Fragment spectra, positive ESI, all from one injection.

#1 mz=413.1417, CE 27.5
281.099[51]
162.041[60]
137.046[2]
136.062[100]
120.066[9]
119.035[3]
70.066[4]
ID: Putatively N6-Threonylcarbamoyladenosine (C15H20N6O8, [M+H]+): CC(O)C(NC(=O)Nc1ncnc2c1ncn2C1OC(CO)C(O)C1O)C(=O)O Isomers are not excluded.
Fragment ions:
- 281.099: C10H13N6O4+ (piece *n1cnc2c(NC(=O)NC(C(=O)O)C(C)O)ncnc21)
- 162.041: C6H4N5O+
- 136.062: C5H6N5+ protonated adenine
- 120.066: C4H10NO3+ (piece *NC(C(=O)O)C(C)O)
- 119.035: C5H3N4+

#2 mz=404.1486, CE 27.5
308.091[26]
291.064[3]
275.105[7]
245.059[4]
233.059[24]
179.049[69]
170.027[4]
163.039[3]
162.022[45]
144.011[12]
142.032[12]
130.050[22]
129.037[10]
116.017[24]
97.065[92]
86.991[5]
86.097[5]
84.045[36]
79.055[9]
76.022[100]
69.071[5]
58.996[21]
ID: Ion C16H26N3O7S+, likely [M+H]+ of C16H25N3O7S; structure open. (p = 0.93).
Fragment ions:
- 308.091: C10H18N3O6S+ (loss of C6H8O)
- 245.059: C9H13N2O4S+
- 233.059: C8H13N2O4S+
- 179.049: C5H11N2O3S+
- 170.027: C7H8NO2S+
- 162.022: C5H8NO3S+
- 144.011: C5H6NO2S+
- 142.032: C6H8NOS+
- 130.050: C5H8NO3+
- 129.037: C6H9OS+
- 116.017: C4H6NOS+
- 97.065: C6H9O+
- 86.991: C3H3OS+
- 86.097: C5H12N+
- 84.045: C4H6NO+
- 79.055: C6H7+
- 76.022: C2H6NS+
- 69.071: C5H9+
- 58.996: C2H3S+

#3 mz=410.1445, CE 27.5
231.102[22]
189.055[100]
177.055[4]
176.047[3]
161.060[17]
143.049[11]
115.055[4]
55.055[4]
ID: Precursor ion composition C19H24NO9+; no structure assigned.
Fragment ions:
- 231.102: C14H15O3+
- 189.055: C11H9O3+
- 161.060: C10H9O2+
- 143.049: C10H7O+
- 115.055: C9H7+
- 55.055: C4H7+

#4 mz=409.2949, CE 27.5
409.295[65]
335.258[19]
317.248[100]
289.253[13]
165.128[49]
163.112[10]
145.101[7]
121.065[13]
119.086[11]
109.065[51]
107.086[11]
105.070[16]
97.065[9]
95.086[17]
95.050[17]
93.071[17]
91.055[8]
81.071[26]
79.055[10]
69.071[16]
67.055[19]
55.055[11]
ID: Ion C24H41O5+, likely [M+H]+ of C24H40O5; structure open. Class: Fatty Acyls. (p = 0.78).
Fragment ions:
- 409.295: precursor
- 335.258: C21H35O3+ (loss of C3H6O2)
- 317.248: C21H33O2+ (loss of C3H8O3)
- 289.253: C20H33O+
- 165.128: C11H17O+
- 163.112: C11H15O+
- 145.101: C11H13+
- 121.065: C8H9O+
- 119.086: C9H11+
- 109.065: C7H9O+
- 107.086: C8H11+
- 105.070: C8H9+
- 97.065: C6H9O+
- 95.086: C7H11+
- 95.050: C6H7O+
- 93.071: C7H9+
- 91.055: C7H7+
- 81.071: C6H9+
- 79.055: C6H7+
- 69.071: C5H9+
- 67.055: C5H7+
- 55.055: C4H7+

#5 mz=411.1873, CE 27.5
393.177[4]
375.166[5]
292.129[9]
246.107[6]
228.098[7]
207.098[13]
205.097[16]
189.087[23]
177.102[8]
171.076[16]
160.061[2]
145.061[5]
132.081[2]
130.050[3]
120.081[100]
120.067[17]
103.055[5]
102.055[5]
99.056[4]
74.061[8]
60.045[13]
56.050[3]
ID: Ion C18H27N4O7+, likely [M+H]+ of C18H26N4O7; structure open. Class: Polypeptides. (p = 1.00).
Fragment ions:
- 393.177: C18H25N4O6+ (loss of H2O)
- 292.129: C14H18N3O4+
- 228.098: C9H14N3O4+
- 207.098: C7H15N2O5+
- 205.097: C11H13N2O2+
- 189.087: C7H13N2O4+
- 177.102: C10H13N2O+
- 171.076: C7H11N2O3+
- 145.061: C5H9N2O3+
- 120.081: C8H10N+
- 103.055: C8H7+
- 102.055: C4H8NO2+
- 74.061: C3H8NO+
- 60.045: C2H6NO+
Ranked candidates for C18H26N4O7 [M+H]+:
- 0.24 CC(O)C(NC(=O)C(CO)NC(=O)CNC(=O)C(N)Cc1ccccc1)C(=O)O (in silico)
- 0.76 not listed

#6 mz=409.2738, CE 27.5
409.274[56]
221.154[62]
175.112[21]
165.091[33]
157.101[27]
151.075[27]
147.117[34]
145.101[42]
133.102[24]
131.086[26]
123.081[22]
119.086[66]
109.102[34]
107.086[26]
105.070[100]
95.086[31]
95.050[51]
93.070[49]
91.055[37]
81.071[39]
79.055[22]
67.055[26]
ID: The ion is C27H37O3+. (p = 0.99).
Fragment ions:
- 409.274: precursor
- 221.154: C14H21O2+
- 175.112: C12H15O+
- 165.091: C10H13O2+
- 157.101: C12H13+
- 151.075: C9H11O2+
- 147.117: C11H15+
- 145.101: C11H13+
- 133.102: C10H13+
- 131.086: C10H11+
- 123.081: C8H11O+
- 119.086: C9H11+
- 109.102: C8H13+
- 107.086: C8H11+
- 105.070: C8H9+
- 95.086: C7H11+
- 95.050: C6H7O+
- 93.070: C7H9+
- 91.055: C7H7+
- 81.071: C6H9+
- 79.055: C6H7+
- 67.055: C5H7+

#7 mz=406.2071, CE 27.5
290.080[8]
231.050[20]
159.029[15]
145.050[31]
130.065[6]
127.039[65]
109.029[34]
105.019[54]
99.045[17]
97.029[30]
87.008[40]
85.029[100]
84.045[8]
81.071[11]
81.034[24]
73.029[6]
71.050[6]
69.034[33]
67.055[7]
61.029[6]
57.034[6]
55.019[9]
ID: Ion C18H32NO9+, likely [M+NH4]+ of C18H28O9; structure open. (p = 0.99).
Fragment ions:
- 231.050: C9H11O7+
- 159.029: C6H7O5+
- 145.050: C6H9O4+
- 127.039: C6H7O3+
- 109.029: C6H5O2+
- 105.019: C3H5O4+
- 99.045: C5H7O2+
- 97.029: C5H5O2+
- 87.008: C3H3O3+
- 85.029: C4H5O2+
- 81.071: C6H9+
- 81.034: C5H5O+
- 73.029: C3H5O2+
- 71.050: C4H7O+
- 69.034: C4H5O+
- 67.055: C5H7+
- 61.029: C2H5O2+
- 57.034: C3H5O+
- 55.019: C3H3O+

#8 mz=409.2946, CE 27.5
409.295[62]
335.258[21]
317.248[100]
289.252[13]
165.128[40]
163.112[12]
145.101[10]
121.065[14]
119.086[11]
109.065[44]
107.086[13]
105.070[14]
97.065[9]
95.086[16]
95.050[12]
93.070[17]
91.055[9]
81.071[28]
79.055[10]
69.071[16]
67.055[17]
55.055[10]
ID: Ion C24H41O5+, likely [M+H]+ of C24H40O5; structure open. Class: Fatty Acyls. (p = 0.78).
Fragment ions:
- 409.295: precursor
- 317.248: C21H33O2+ (loss of C3H8O3)
- 165.128: C11H17O+
- 163.112: C11H15O+
- 145.101: C11H13+
- 121.065: C8H9O+
- 119.086: C9H11+
- 109.065: C7H9O+
- 107.086: C8H11+
- 105.070: C8H9+
- 97.065: C6H9O+
- 95.086: C7H11+
- 95.050: C6H7O+
- 93.070: C7H9+
- 91.055: C7H7+
- 81.071: C6H9+
- 79.055: C6H7+
- 69.071: C5H9+
- 67.055: C5H7+
- 55.055: C4H7+

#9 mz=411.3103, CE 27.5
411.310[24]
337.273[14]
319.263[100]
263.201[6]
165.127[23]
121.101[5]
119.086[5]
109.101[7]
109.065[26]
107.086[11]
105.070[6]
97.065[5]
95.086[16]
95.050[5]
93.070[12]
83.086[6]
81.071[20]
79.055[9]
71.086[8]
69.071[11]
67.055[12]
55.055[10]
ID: Ion C24H43O5+, likely [M+H]+ of C24H42O5; structure open. Class: Fatty Acyls. (p = 0.99).
Fragment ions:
- 411.310: precursor
- 319.263: C21H35O2+ (loss of C3H8O3)
- 263.201: C17H27O2+
- 165.127: C11H17O+
- 121.101: C9H13+
- 119.086: C9H11+
- 109.101: C8H13+
- 109.065: C7H9O+
- 107.086: C8H11+
- 105.070: C8H9+
- 97.065: C6H9O+
- 95.086: C7H11+
- 95.050: C6H7O+
- 93.070: C7H9+
- 83.086: C6H11+
- 81.071: C6H9+
- 79.055: C6H7+
- 71.086: C5H11+
- 69.071: C5H9+
- 67.055: C5H7+
- 55.055: C4H7+

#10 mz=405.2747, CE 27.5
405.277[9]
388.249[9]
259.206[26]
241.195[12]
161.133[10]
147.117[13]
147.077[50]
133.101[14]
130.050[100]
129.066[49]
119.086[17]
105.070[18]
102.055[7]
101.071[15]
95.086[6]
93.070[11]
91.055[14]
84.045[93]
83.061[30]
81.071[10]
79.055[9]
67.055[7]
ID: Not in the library, but it fragments like FA 20:4 amide of glutamine offset by -28.0313 = -C2H4. 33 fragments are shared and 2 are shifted. Likely C23H36N2O4, observed as [M+H]+. Suggests C2H4 fewer (chain two carbons shorter). The formula is firmer than the structure.
Fragment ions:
- 405.277: precursor
- 161.133: C12H17+
- 147.117: C11H15+
- 147.077: C5H11N2O3+
- 133.101: C10H13+
- 130.050: C5H8NO3+
- 129.066: C5H9N2O2+
- 119.086: C9H11+
- 105.070: C8H9+
- 102.055: C4H8NO2+
- 101.071: C4H9N2O+
- 95.086: C7H11+
- 93.070: C7H9+
- 91.055: C7H7+
- 84.045: C4H6NO+
- 83.061: C4H7N2+
- 81.071: C6H9+
- 79.055: C6H7+
- 67.055: C5H7+

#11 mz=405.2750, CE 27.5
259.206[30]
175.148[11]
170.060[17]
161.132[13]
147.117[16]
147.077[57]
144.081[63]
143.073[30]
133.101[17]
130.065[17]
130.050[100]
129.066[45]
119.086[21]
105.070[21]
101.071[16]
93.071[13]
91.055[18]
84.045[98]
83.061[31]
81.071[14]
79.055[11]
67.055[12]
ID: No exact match. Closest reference: FA 20:4 amide of glutamine ([M+H]+ 433.3061), shifted by -28.0313 (-C2H4). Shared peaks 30, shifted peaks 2. Formula C23H36N2O4, [M+H]+. Most simply C2H4 fewer (chain two carbons shorter), position undetermined. The scaffold is a hypothesis.
Fragment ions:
- 175.148: C13H19+
- 161.132: C12H17+
- 147.117: C11H15+
- 147.077: C5H11N2O3+
- 144.081: C10H10N+
- 133.101: C10H13+
- 130.050: C5H8NO3+
- 129.066: C5H9N2O2+
- 119.086: C9H11+
- 105.070: C8H9+
- 101.071: C4H9N2O+
- 93.071: C7H9+
- 91.055: C7H7+
- 84.045: C4H6NO+
- 83.061: C4H7N2+
- 81.071: C6H9+
- 79.055: C6H7+
- 67.055: C5H7+

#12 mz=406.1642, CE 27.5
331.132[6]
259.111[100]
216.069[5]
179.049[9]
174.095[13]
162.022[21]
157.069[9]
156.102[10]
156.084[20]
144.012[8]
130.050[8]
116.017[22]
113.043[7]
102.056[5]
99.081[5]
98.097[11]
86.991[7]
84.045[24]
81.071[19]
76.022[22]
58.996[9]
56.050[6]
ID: Ion C16H28N3O7S+, likely [M+H]+ of C16H27N3O7S; structure open. Class: Carboxylic acids and derivatives. (p = 0.93).
Fragment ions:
- 259.111: C11H19N2O3S+
- 216.069: C9H14NO3S+
- 174.095: C8H16NOS+
- 162.022: C5H8NO3S+
- 157.069: C8H13OS+
- 156.102: C8H14NO2+
- 156.084: C8H14NS+
- 144.012: C5H6NO2S+
- 130.050: C5H8NO3+
- 116.017: C4H6NOS+
- 113.043: C6H9S+
- 102.056: C4H8NO2+
- 99.081: C6H11O+
- 98.097: C6H12N+
- 86.991: C3H3OS+
- 84.045: C4H6NO+
- 81.071: C6H9+
- 76.022: C2H6NS+
- 58.996: C2H3S+
- 56.050: C3H6N+
Ranked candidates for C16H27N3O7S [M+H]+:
- 0.30 CCCC(CC=O)SCC(NC(=O)CCC(N)C(=O)O)C(=O)NCC(=O)O
- 0.70 not listed

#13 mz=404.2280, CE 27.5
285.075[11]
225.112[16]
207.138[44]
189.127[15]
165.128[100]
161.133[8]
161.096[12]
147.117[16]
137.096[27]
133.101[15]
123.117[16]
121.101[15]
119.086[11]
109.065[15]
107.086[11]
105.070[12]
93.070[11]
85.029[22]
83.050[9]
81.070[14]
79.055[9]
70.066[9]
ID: The ion is C19H34NO8+. (p = 0.99).
Fragment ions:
- 225.112: C12H17O4+
- 207.138: C13H19O2+
- 189.127: C13H17O+
- 165.128: C11H17O+
- 161.133: C12H17+
- 161.096: C11H13O+
- 147.117: C11H15+
- 137.096: C9H13O+
- 133.101: C10H13+
- 123.117: C9H15+
- 121.101: C9H13+
- 119.086: C9H11+
- 109.065: C7H9O+
- 107.086: C8H11+
- 105.070: C8H9+
- 93.070: C7H9+
- 85.029: C4H5O2+
- 83.050: C5H7O+
- 81.070: C6H9+
- 79.055: C6H7+

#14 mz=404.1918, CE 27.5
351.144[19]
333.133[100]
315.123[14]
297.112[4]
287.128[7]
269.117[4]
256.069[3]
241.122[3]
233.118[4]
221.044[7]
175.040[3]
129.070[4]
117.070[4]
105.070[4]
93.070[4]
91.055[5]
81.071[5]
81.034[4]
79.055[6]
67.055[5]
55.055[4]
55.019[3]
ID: Ion C18H30NO9+, likely [M+NH4]+ of C18H26O9; structure open. (p = 0.99).
Fragment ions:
- 333.133: C18H21O6+ (loss of H9NO3)
- 315.123: C18H19O5+ (loss of H11NO4)
- 287.128: C17H19O4+
- 221.044: C11H9O5+
- 129.070: C10H9+
- 91.055: C7H7+
- 81.071: C6H9+
- 79.055: C6H7+
- 67.055: C5H7+

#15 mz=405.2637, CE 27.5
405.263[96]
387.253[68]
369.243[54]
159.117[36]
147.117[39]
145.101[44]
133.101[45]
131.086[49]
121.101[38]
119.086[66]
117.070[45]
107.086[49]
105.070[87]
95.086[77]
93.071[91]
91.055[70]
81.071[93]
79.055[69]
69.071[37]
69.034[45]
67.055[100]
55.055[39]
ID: The ion is C24H37O5+. (p = 0.99).
Fragment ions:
- 405.263: precursor
- 387.253: C24H35O4+ (loss of H2O)
- 369.243: C24H33O3+ (loss of 2 H2O)
- 159.117: C12H15+
- 147.117: C11H15+
- 145.101: C11H13+
- 133.101: C10H13+
- 131.086: C10H11+
- 121.101: C9H13+
- 119.086: C9H11+
- 117.070: C9H9+
- 107.086: C8H11+
- 105.070: C8H9+
- 95.086: C7H11+
- 93.071: C7H9+
- 91.055: C7H7+
- 81.071: C6H9+
- 79.055: C6H7+
- 69.071: C5H9+
- 69.034: C4H5O+
- 67.055: C5H7+
- 55.055: C4H7+

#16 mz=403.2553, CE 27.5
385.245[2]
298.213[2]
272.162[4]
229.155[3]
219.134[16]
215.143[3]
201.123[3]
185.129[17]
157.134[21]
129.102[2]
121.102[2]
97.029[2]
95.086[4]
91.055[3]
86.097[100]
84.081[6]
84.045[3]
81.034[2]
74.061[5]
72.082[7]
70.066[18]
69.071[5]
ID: Ion C18H35N4O6+, likely [M+H]+ of C18H34N4O6; structure open. (p = 0.96).
Fragment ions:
- 272.162: C12H22N3O4+
- 219.134: C9H19N2O4+
- 185.129: C9H17N2O2+
- 157.134: C8H17N2O+
- 86.097: C5H12N+
- 84.081: C5H10N+
- 74.061: C3H8NO+
- 72.082: C4H10N+
- 70.066: C4H8N+
- 69.071: C5H9+

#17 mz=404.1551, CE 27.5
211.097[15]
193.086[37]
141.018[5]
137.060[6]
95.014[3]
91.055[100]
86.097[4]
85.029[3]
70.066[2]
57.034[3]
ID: The ion is C17H26NO10+. Class: Organooxygen compounds. (p = 1.00).
Fragment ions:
- 211.097: C11H15O4+
- 193.086: C11H13O3+
- 141.018: C6H5O4+
- 137.060: C8H9O2+
- 91.055: C7H7+

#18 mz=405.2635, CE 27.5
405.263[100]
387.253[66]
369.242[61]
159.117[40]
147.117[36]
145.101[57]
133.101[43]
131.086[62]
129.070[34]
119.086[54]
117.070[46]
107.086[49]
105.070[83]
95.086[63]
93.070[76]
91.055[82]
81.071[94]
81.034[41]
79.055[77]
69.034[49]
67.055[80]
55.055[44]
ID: The ion is C24H37O5+. (p = 0.99).
Fragment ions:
- 405.263: precursor
- 387.253: C24H35O4+ (loss of H2O)
- 369.242: C24H33O3+ (loss of 2 H2O)
- 159.117: C12H15+
- 147.117: C11H15+
- 145.101: C11H13+
- 133.101: C10H13+
- 131.086: C10H11+
- 129.070: C10H9+
- 119.086: C9H11+
- 117.070: C9H9+
- 107.086: C8H11+
- 105.070: C8H9+
- 95.086: C7H11+
- 93.070: C7H9+
- 91.055: C7H7+
- 81.071: C6H9+
- 81.034: C5H5O+
- 79.055: C6H7+
- 69.034: C4H5O+
- 67.055: C5H7+
- 55.055: C4H7+

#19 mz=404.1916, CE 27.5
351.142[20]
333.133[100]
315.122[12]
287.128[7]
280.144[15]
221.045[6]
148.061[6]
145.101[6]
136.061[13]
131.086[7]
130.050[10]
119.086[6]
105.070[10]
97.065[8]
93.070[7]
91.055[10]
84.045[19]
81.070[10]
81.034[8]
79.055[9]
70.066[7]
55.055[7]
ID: Ion C18H30NO9+, likely [M+NH4]+ of C18H26O9; structure open. (p = 0.94).
Fragment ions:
- 333.133: C18H21O6+ (loss of H9NO3)
- 287.128: C17H19O4+
- 221.045: C11H9O5+
- 145.101: C11H13+
- 131.086: C10H11+
- 119.086: C9H11+
- 105.070: C8H9+
- 97.065: C6H9O+
- 93.070: C7H9+
- 91.055: C7H7+
- 81.070: C6H9+
- 81.034: C5H5O+
- 79.055: C6H7+
- 55.055: C4H7+

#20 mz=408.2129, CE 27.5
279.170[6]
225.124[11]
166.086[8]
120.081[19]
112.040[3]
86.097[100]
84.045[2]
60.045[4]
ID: Ion C20H30N3O6+, likely [M+H]+ of C20H29N3O6; structure open. Class: Carboxylic acids and derivatives. (p = 0.95).
Fragment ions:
- 279.170: C15H23N2O3+
- 225.124: C11H17N2O3+
- 166.086: C9H12NO2+
- 120.081: C8H10N+
- 86.097: C5H12N+
- 60.045: C2H6NO+
Ranked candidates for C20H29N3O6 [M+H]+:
- 0.20 CC(C)CC(NC(=O)CCC(N)C(=O)O)C(=O)NC(Cc1ccccc1)C(=O)O (in silico)
- 0.12 CCC(C)C(NC(=O)CCC(N)C(=O)O)C(=O)NC(Cc1ccccc1)C(=O)O
- 0.68 not listed

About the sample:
Species named by the depositors: Raphanus sativus
Mass spectrometer: Q Exactive
Dataset: Reference metabolome of Raphanus sativus, several tissues, redundant spectra removed
